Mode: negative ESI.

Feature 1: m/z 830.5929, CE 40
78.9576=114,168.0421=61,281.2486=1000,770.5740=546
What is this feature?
Ion C45H85NO10P-, likely [M+HCOO]- of C44H84NO8P; structure open. tR 9.1 min.
Fragment ions: m/z 168.0421 C4H11NO4P-; m/z 281.2486 C18H33O2-

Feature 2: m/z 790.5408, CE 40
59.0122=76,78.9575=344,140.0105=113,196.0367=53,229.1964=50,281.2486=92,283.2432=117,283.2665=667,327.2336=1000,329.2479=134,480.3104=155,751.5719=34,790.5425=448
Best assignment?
Ion C45H77NO8P-, likely [M-H]- of C45H78NO8P; structure open. Class: Glycerophospholipids. tR 9.1 min.
Fragment ions: m/z 140.0105 C6H4O4-•; m/z 229.1964 C17H25-; m/z 281.2486 C18H33O2-; m/z 283.2432 C21H31-; m/z 327.2336 C22H31O2-; m/z 329.2479 C22H33O2-; m/z 790.5425 C45H77NO8P- precursor

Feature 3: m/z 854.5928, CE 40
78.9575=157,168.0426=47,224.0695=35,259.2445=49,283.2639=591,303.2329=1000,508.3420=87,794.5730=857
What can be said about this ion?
phosphatidylcholine; PC 18:0_20:4; C46H84NO8P; [M+HCOO]-. Chain lengths come from the fragments; sn-positions and double-bond positions are open. tR 9.1 min.
Fragment ions: m/z 168.0426 C4H11NO4P-; m/z 283.2639 C18H35O2-; m/z 303.2329 C20H31O2-

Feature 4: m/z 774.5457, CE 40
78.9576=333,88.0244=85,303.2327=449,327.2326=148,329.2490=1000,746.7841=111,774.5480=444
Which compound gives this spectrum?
Lipid PE O-40:7 (C45H78NO7P, [M-H]-); chains and positions are not fixed. tR 9.2 min.
Fragment ions: m/z 303.2327 C20H31O2-; m/z 327.2326 C22H31O2-; m/z 329.2490 C22H33O2-; m/z 774.5480 C45H77NO7P- precursor

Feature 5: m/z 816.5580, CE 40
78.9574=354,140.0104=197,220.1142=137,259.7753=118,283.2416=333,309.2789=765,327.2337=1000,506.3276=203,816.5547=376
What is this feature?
Fragments are those of a phosphatidylethanolamine. Mass fits PE 20:1_22:6, C47H80NO8P, as [M-H]-. tR 9.4 min.
Fragment ions: m/z 140.0104 C6H4O4-•; m/z 309.2789 C20H37O2-; m/z 506.3276 C32H44NO4-; m/z 816.5547 C47H79NO8P- precursor

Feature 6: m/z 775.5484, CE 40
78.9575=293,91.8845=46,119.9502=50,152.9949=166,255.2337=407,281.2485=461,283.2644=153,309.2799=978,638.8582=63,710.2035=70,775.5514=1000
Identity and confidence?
phosphatidylglycerol (or its isomer BMP); PG 36:1; C42H81O10P; [M-H]-. tR 9.5 min.
Fragment ions: m/z 152.9949 C3H6O5P-; m/z 255.2337 C16H31O2-; m/z 281.2485 C18H33O2-; m/z 283.2644 C18H35O2-; m/z 309.2799 C20H37O2-; m/z 775.5514 C42H80O10P- precursor

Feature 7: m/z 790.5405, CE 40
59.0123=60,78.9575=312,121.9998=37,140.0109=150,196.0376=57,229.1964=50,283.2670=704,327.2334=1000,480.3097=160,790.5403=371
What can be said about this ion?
Ion C45H77NO8P-, likely [M-H]- of C45H78NO8P; structure open. tR 9.6 min.
Fragment ions: m/z 140.0109 C2H7NO4P-; m/z 196.0376 C5H11NO5P-; m/z 229.1964 C17H25-; m/z 327.2334 C22H31O2-; m/z 480.3097 C23H47NO7P-; m/z 790.5403 C45H77NO8P- precursor

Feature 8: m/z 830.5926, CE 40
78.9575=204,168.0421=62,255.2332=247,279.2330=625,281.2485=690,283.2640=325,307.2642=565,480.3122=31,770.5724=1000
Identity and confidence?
[M+HCOO]- of PC 36:2, C44H84NO8P (rule-based lipid annotation). tR 9.6 min.
Fragment ions: m/z 168.0421 C4H11NO4P-; m/z 255.2332 C16H31O2-; m/z 279.2330 C18H31O2-; m/z 281.2485 C18H33O2-; m/z 283.2640 C18H35O2-; m/z 307.2642 C20H35O2-

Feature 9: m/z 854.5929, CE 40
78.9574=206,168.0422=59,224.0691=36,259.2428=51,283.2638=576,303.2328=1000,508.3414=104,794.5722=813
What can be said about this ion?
Level 3: PC 18:0_20:4 | C46H84NO8P | [M+HCOO]-. tR 9.7 min.
Fragment ions: m/z 168.0422 C4H11NO4P-; m/z 259.2428 C19H31-; m/z 283.2638 C18H35O2-; m/z 303.2328 C20H31O2-; m/z 508.3414 C25H51NO7P-

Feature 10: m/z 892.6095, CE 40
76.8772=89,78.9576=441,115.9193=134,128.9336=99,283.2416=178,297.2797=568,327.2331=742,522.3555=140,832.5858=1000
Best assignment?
[M+HCOO]- of PC 19:0_22:6, C49H86NO8P (rule-based lipid annotation). Double-bond positions are not determined. tR 9.7 min.
Fragment ions: m/z 297.2797 C19H37O2-; m/z 327.2331 C22H31O2-; m/z 522.3555 C26H53NO7P-; m/z 832.5858 C48H83NO8P- loss of C2H4O2

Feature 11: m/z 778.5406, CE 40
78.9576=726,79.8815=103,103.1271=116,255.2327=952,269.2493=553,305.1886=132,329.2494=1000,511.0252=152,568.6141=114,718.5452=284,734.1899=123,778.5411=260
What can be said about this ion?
Not annotated. tR 9.8 min.

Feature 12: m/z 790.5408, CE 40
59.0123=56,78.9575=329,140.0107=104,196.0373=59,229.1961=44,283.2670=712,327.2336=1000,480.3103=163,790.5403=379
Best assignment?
Ion C45H77NO8P-, likely [M-H]- of C45H78NO8P; structure open. tR 9.9 min.
Fragment ions: m/z 140.0107 C2H7NO4P-; m/z 196.0373 C5H11NO5P-; m/z 229.1961 C17H25-; m/z 327.2336 C22H31O2-; m/z 790.5403 C45H77NO8P- precursor

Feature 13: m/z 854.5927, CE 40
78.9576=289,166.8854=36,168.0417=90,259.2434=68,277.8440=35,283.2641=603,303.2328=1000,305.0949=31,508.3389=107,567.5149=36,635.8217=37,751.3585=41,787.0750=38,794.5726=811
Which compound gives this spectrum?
PC 18:0_20:4, C46H84NO8P, [M+HCOO]-; phosphatidylcholine by its class-specific fragments. tR 9.9 min.
Fragment ions: m/z 259.2434 C19H31-; m/z 283.2641 C18H35O2-; m/z 303.2328 C20H31O2-; m/z 508.3389 C25H51NO7P-

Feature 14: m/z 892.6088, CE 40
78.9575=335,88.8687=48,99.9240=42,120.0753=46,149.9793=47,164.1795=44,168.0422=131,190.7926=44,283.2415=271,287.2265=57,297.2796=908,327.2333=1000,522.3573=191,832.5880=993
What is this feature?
Head-group and chain ions give phosphatidylcholine: PC 19:0_22:6, C49H86NO8P, [M+HCOO]-. tR 9.9 min.
Fragment ions: m/z 168.0422 C4H11NO4P-; m/z 297.2796 C19H37O2-; m/z 327.2333 C22H31O2-

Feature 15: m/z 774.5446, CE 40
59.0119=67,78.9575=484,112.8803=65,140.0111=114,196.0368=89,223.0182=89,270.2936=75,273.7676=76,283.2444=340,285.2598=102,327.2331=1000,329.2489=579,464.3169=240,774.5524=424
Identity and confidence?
Ion C45H77NO7P-, likely [M-H]- of C45H78NO7P; structure open. Class: Glycerophospholipids. tR 10.0 min.
Fragment ions: m/z 140.0111 C2H7NO4P-; m/z 196.0368 C5H11NO5P-; m/z 327.2331 C22H31O2-; m/z 329.2489 C22H33O2-; m/z 464.3169 C30H42NO3-; m/z 774.5524 C45H77NO7P- precursor

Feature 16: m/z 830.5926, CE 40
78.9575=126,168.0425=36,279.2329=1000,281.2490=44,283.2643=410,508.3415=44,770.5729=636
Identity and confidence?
Lipid: PC 18:0_18:2 (C44H84NO8P, [M+HCOO]-). tR 10.1 min.
Fragment ions: m/z 279.2329 C18H31O2-; m/z 281.2490 C18H33O2-; m/z 283.2643 C18H35O2-; m/z 508.3415 C25H51NO7P-

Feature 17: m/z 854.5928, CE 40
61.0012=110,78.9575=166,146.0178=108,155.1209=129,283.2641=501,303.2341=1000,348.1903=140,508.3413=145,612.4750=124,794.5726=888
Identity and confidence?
PC 18:0_20:4, C46H84NO8P, [M+HCOO]-; phosphatidylcholine by its class-specific fragments. tR 10.2 min.
Fragment ions: m/z 283.2641 C18H35O2-; m/z 508.3413 C25H51NO7P-; m/z 612.4750 C35H67NO5P-

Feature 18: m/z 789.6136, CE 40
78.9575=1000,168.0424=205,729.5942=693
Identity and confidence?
Lipid: SM 37:1;O2 (C42H85N2O6P, [M+HCOO]-). tR 10.2 min.
Fragment ions: m/z 168.0424 C4H11NO4P-

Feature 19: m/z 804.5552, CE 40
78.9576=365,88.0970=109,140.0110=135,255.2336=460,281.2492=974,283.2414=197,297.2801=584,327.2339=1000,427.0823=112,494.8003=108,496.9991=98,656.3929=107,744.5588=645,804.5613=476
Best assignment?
Lipid: PE 19:0_22:6 (C46H80NO8P, [M-H]-). Chain lengths come from the fragments; sn-positions and double-bond positions are open. tR 10.2 min.
Fragment ions: m/z 140.0110 C2H7NO4P-; m/z 255.2336 C16H31O2-; m/z 281.2492 C18H33O2-; m/z 297.2801 C19H37O2-; m/z 804.5613 C46H79NO8P- precursor

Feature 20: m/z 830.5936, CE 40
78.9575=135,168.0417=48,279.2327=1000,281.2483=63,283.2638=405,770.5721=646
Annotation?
Level 3: PC 18:0_18:2 | C44H84NO8P | [M+HCOO]-. tR 10.4 min.
Fragment ions: m/z 279.2327 C18H31O2-; m/z 281.2483 C18H33O2-; m/z 283.2638 C18H35O2-

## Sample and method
Sample origin: Mus musculus
Acquired on: Thermo Q Exactive Plus Orbitrap
Preparation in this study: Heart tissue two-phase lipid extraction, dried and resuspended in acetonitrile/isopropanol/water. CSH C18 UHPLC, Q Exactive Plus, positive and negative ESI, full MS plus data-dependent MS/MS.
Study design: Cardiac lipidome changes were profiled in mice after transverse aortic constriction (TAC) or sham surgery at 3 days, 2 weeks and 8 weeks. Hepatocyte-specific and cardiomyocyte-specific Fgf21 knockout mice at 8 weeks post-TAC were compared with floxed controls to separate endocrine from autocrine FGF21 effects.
This injection: time: 2 weeks post-surgery; material: heart; genotype: Fgf21 floxed control (wild type); treatment: transverse aortic constriction; method: negative ion mode, reversed phase C18
Project: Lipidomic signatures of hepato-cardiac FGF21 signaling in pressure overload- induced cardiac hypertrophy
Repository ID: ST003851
